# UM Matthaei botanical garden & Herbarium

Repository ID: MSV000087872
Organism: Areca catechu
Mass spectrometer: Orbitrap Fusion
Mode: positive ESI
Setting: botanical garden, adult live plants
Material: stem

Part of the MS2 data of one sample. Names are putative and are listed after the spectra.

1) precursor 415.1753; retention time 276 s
strong (>30%): 344.125 [C19H20O6+•] 366.145 [C22H22O5+•] 397.164 [C23H25O6+ loss of H2O]
medium (5-30%): 96.081 127.039 [C6H7O3+] 167.070 [C9H11O3+] 181.086 [C10H13O3+] 219.101 [C13H15O3+] 231.101 [C14H15O3+] 261.112 [C15H17O4+] 306.124 321.109 322.119 329.102 [C18H17O6+ loss of C5H10O] 334.118 336.782 336.820 337.141 345.133 [C19H21O6+ loss of C4H6O] 351.122 [C21H19O5+ loss of C2H8O2] 354.146 [C21H22O5+•] 357.133 [C20H21O6+ loss of C3H6O] 365.137 367.117 [C21H19O6+ loss of C2H8O] 370.142 [C21H22O6+•] 382.140 [C22H22O6+•] 385.165 [C22H25O6+ loss of CH2O]
weak (<5%): 85.029 [C4H5O2+] 205.086 [C12H13O3+] 217.085 [C13H13O3+] 305.117 [C20H17O3+] 350.116
2) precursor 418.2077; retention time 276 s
strong (>30%): 167.070 [C9H11O3+] 221.117 [C13H17O3+]
medium (5-30%): 85.029 [C4H5O2+] 123.080 [C8H11O+] 135.117 [C10H15+] 137.059 [C8H9O2+] 147.117 [C11H15+] 151.075 [C9H11O2+] 165.054 [C9H9O3+] 175.111 [C12H15O+] 203.106 [C13H15O2+]
weak (<5%): 114.026
3) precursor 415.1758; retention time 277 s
strong (>30%): 344.125 [C19H20O6+•] 397.164 [C23H25O6+ loss of H2O]
medium (5-30%): 167.070 [C9H11O3+] 181.086 [C10H13O3+] 219.101 [C13H15O3+] 231.101 [C14H15O3+] 261.112 [C15H17O4+] 306.125 314.115 321.113 [C20H17O4+ loss of C3H10O3] 322.121 329.101 [C18H17O6+ loss of C5H10O] 334.120 [C21H18O4+•] 337.143 [C21H21O4+ loss of C2H6O3] 345.131 351.122 [C21H19O5+ loss of C2H8O2] 353.137 [C21H21O5+ loss of C2H6O2] 354.146 [C21H22O5+•] 357.132 365.139 [C22H21O5+ loss of CH6O2] 366.146 [C22H22O5+•] 367.118 [C21H19O6+ loss of C2H8O] 370.140 [C21H22O6+•] 382.140 [C22H22O6+•] 385.164 [C22H25O6+ loss of CH2O] 415.176 [C23H27O7+ precursor]
weak (<5%): 217.086 [C13H13O3+]
4) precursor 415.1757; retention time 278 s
strong (>30%): 344.125 [C19H20O6+•] 397.164 [C23H25O6+ loss of H2O]
medium (5-30%): 167.070 [C9H11O3+] 181.086 [C10H13O3+] 205.086 [C12H13O3+] 209.081 [C11H13O4+] 217.086 [C13H13O3+] 219.102 [C13H15O3+] 229.086 [C14H13O3+] 231.101 [C14H15O3+] 233.117 [C14H17O3+] 247.097 [C14H15O4+] 261.113 [C15H17O4+] 306.126 313.108 [C18H17O5+] 314.116 322.118 329.102 [C18H17O6+ loss of C5H10O] 334.121 [C21H18O4+•] 337.143 [C21H21O4+ loss of C2H6O3] 345.135 [C19H21O6+ loss of C4H6O] 351.122 [C21H19O5+ loss of C2H8O2] 354.146 [C21H22O5+•] 357.134 [C20H21O6+ loss of C3H6O] 365.139 [C22H21O5+ loss of CH6O2] 366.146 [C22H22O5+•] 367.117 [C21H19O6+ loss of C2H8O] 370.141 [C21H22O6+•] 382.140 [C22H22O6+•] 385.164 [C22H25O6+ loss of CH2O] 415.177 [C23H27O7+ precursor]
weak (<5%): 107.049 [C7H7O+] 221.099
5) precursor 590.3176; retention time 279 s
strong (>30%): 202.107 [C9H16NO4+] 220.118 [C9H18NO5+] 328.139 [C15H22NO7+] 364.159 [C15H26NO9+]
medium (5-30%): 90.055 [C3H8NO2+] 109.028 [C6H5O2+] 127.038 [C6H7O3+] 184.096 [C9H14NO3+] 199.060 [C9H11O5+] 203.114 211.096 [C11H15O4+] 216.087 [C9H14NO5+] 217.071 [C9H13O6+] 230.103 [C10H16NO5+] 234.097 [C9H16NO6+] 262.128 [C11H20NO6+] 310.128 [C15H20NO6+] 346.149 [C15H24NO8+] 572.306 [C28H46NO11+ loss of H2O]
weak (<5%): 460.251
6) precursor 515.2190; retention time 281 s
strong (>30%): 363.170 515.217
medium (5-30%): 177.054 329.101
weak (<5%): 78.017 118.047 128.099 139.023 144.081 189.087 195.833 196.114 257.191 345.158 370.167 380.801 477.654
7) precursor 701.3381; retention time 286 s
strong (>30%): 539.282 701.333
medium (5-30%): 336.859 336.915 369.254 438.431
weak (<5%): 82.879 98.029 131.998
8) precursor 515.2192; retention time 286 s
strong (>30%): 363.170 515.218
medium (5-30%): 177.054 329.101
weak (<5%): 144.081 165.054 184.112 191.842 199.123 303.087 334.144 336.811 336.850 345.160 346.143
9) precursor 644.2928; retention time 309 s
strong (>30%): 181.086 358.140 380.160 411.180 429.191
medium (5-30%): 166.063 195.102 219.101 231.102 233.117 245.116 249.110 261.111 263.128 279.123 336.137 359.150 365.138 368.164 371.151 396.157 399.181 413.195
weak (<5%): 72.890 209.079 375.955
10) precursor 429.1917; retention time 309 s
strong (>30%): 181.086 [C10H13O3+] 358.142 [C20H22O6+•] 380.162 [C23H24O5+•] 411.180 [C24H27O6+ loss of H2O]
medium (5-30%): 166.063 209.080 [C11H13O4+] 219.101 [C13H15O3+] 221.081 [C12H13O4+] 231.101 [C14H15O3+] 233.117 [C14H17O3+] 261.112 [C15H17O4+] 328.131 [C19H20O5+•] 336.135 [C21H20O4+•] 336.918 336.954 337.144 [C21H21O4+ loss of C3H8O3] 343.118 [C19H19O6+ loss of C5H10O] 344.125 349.145 353.137 [C21H21O5+ loss of C3H8O2] 359.148 365.137 368.161 [C22H24O5+•] 371.149 [C21H23O6+ loss of C3H6O] 381.134 [C22H21O6+ loss of C2H8O] 384.155 [C22H24O6+•] 396.157 [C23H24O6+•] 399.179 [C23H27O6+ loss of CH2O] 429.191 [C24H29O7+ precursor]
weak (<5%): 181.997 396.429
11) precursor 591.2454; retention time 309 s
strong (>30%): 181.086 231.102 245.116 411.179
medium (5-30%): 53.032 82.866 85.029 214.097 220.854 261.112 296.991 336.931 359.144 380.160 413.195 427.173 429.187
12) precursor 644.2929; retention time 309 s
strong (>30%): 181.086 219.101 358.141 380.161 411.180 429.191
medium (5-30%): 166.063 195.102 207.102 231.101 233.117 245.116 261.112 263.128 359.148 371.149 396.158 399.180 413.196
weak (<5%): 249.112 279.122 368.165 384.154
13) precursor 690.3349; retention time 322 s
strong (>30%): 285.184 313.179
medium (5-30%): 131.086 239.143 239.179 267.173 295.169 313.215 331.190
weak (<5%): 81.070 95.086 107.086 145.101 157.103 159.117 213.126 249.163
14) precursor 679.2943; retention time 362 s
strong (>30%): 355.188 [C20H28NaO4+] 517.241 [C26H38NaO9+]
medium (5-30%): 336.994 679.292 [C32H48NaO14+ precursor]
15) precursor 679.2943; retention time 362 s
strong (>30%): 355.188 [C20H28NaO4+] 517.240 [C26H38NaO9+]
medium (5-30%): 336.971 679.293 [C32H48NaO14+ precursor]
weak (<5%): 337.006
16) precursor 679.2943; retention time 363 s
strong (>30%): 355.188 [C20H28NaO4+] 517.240 [C26H38NaO9+] 679.292 [C32H48NaO14+ precursor]
medium (5-30%): 91.983 336.985 676.831
weak (<5%): 336.949 337.019 [C14H9O10+] 542.136
17) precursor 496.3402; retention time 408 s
strong (>30%): 104.107 [C5H14NO+] 184.073 [C5H15NO4P+] 496.341 [C24H51NO7P+ precursor]
medium (5-30%): 86.097 [C5H12N+] 313.274 [C19H37O3+] 336.961 478.329 [C24H49NO6P+ loss of H2O]
18) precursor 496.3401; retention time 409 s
strong (>30%): 104.107 [C5H14NO+] 184.073 [C5H15NO4P+]
medium (5-30%): 86.097 [C5H12N+] 336.970 478.328 [C24H49NO6P+ loss of H2O] 496.339 [C24H51NO7P+ precursor]

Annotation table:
1 (415.1753): The ion is C23H27O7+. Confidence 0.98.
2 (418.2077): Likely formula C19H28O9 ([M+NH4]+, ion C19H32NO9+). Confidence 0.95.
3 (415.1758): The ion is C23H27O7+. Confidence 0.98.
4 (415.1757): The ion is C23H27O7+.
5 (590.3176): The ion is best explained as C28H48NO12+.
6 (515.2190): Unknown.
7 (701.3381): No confident match or formula.
8 (515.2192): Not annotated.
9 (644.2928): Unknown.
10 (429.1917): The ion is C24H29O7+.
11 (591.2454): Unknown.
12 (644.2929): Not annotated.
13 (690.3349): No annotation.
14 (679.2943): The ion is C32H48NaO14+.
15 (679.2943): Likely formula C32H48O14 ([M+Na]+, ion C32H48NaO14+). Confidence 0.92.
Chance of each structure for C32H48O14 [M+Na]+: CC(C)c1cc2c(c(OC3OC(CO)C(O)C(O)C3O)c1OC1OC(CO)C(O)C(O)C1O)C1(C)CCC(O)C(C)(C)C1CC2=O (in silico) (0.14); CC(C)c1cc2c(c(O)c1OC1OC(CO)C(O)C(O)C1O)C1(C)CCCC(C)(C(=O)OC3OC(CO)C(O)C(O)C3O)C1CC2 (0.11); CC(C)c1cc2c(c(OC3OC(CO)C(O)C(O)C3O)c1OC1OC(CO)C(O)C(O)C1O)C1(C)CCC(O)C(C)(C)C1C(=O)C2 (in silico) (0.03); not listed (0.72)
16 (679.2943): The ion is C32H48NaO14+. Confidence 0.94.
Chance of each structure for C32H48O14 [M+Na]+: CC(C)c1cc2c(c(O)c1OC1OC(CO)C(O)C(O)C1O)C1(C)CCCC(C)(C(=O)OC3OC(CO)C(O)C(O)C3O)C1CC2 (0.16); CC(C)c1cc2c(c(OC3OC(CO)C(O)C(O)C3O)c1OC1OC(CO)C(O)C(O)C1O)C1(C)CCC(O)C(C)(C)C1C(=O)C2 (in silico) (0.03); not listed (0.81)
17 (496.3402): Fragments are those of a lysophosphatidylcholine. Mass fits LPC 16:0, C24H50NO7P, as [M+H]+.
18 (496.3401): [M+H]+ of LPC 16:0, C24H50NO7P (rule-based lipid annotation).
